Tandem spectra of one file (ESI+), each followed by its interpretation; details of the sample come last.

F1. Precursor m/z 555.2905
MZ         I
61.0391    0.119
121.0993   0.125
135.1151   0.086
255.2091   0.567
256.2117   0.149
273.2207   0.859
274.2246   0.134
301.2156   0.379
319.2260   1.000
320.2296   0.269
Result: Unknown. Elutes at 298 s.

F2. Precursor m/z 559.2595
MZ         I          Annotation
250.1017   0.345      C17H13FN+
276.1182   0.126
292.1474   0.310      C20H19FN+
362.1537   0.072      C23H21FNO2+
380.1658   0.110      C26H21FN2+•
398.1758   0.077
422.2126   0.175      C29H27FN2+•
440.2230   1.000
441.2246   0.264
466.2016   0.153
Result: Ion C33H36FN2O5+, likely [M+H]+ of C33H35FN2O5; structure open. Elutes at 348 s.

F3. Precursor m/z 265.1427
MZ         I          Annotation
123.0420   0.073      C7H7O2+
135.0421   0.423      C8H7O2+
136.0465   0.049
137.0589   0.031
151.0750   0.053      C9H11O2+
153.0526   0.407      C8H9O3+
167.0688   0.295      C9H11O3+ (loss of C6H10O)
193.1181   0.061
223.1313   1.000      C13H19O3+ (loss of C2H2O)
224.1336   0.163
Result: Ion formula C15H21O4+; adduct and structure open. Elutes at 367 s.

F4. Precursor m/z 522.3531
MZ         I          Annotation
104.1060   0.237      C5H14NO+
184.0725   1.000      C5H15NO4P+
258.1088   0.046
339.2869   0.051      C21H39O3+
522.3554   0.173      C26H53NO7P+ (precursor)
Result: Ion formula C26H53NO7P+; adduct and structure open. Class: Glycerophospholipids. Elutes at 397 s.

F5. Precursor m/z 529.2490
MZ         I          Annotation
115.0744   0.156      C6H11O2+
320.1424   0.293
321.1468   0.088
352.1697   0.534      C22H23FNO2+
353.1688   0.115
394.2166   1.000      C25H29FNO2+
395.2199   0.342
420.1952   0.408
421.1985   0.138
529.2463   0.105      C32H34FN2O4+ (precursor)
Result: Ion C32H34FN2O4+, likely [M+H]+ of C32H33FN2O4; structure open. Class: Pyrroles. Elutes at 422 s.
Structure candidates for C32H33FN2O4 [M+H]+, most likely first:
  COC(=O)CCCCn1c(-c2ccc(F)cc2)c(-c2ccccc2)c(C(=O)Nc2ccc(O)cc2)c1C(C)C (in silico) 0.11
  COC(=O)CCCCn1c(-c2ccc(F)cc2)c(-c2ccccc2)c(C(=O)Nc2ccccc2O)c1C(C)C (in silico) 0.04
  none of these 0.85

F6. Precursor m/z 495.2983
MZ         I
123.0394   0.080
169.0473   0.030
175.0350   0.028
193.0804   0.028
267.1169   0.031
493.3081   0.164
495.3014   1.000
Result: Not annotated. Elutes at 544 s.

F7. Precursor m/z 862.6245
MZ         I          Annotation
252.2666   0.069      C17H34N+
264.2673   1.000      C18H34N+
265.2707   0.171
282.2776   0.153      C18H36NO+
502.4972   0.130      C34H64NO+
503.4982   0.039
520.5092   0.637
521.5106   0.198
844.6183   0.100
845.6198   0.060
Result: C46H87NO13, seen as [M+H]+: Hex2Cer 18:1;O2/16:0. Double-bond positions are not determined. Elutes at 560 s.

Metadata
Organism or sample type: Homo sapiens
Mass spectrometer: maXis
Sample metadata: treatment: shipping simulation; material: urine
Title: Urine Storage Study 5.16.22
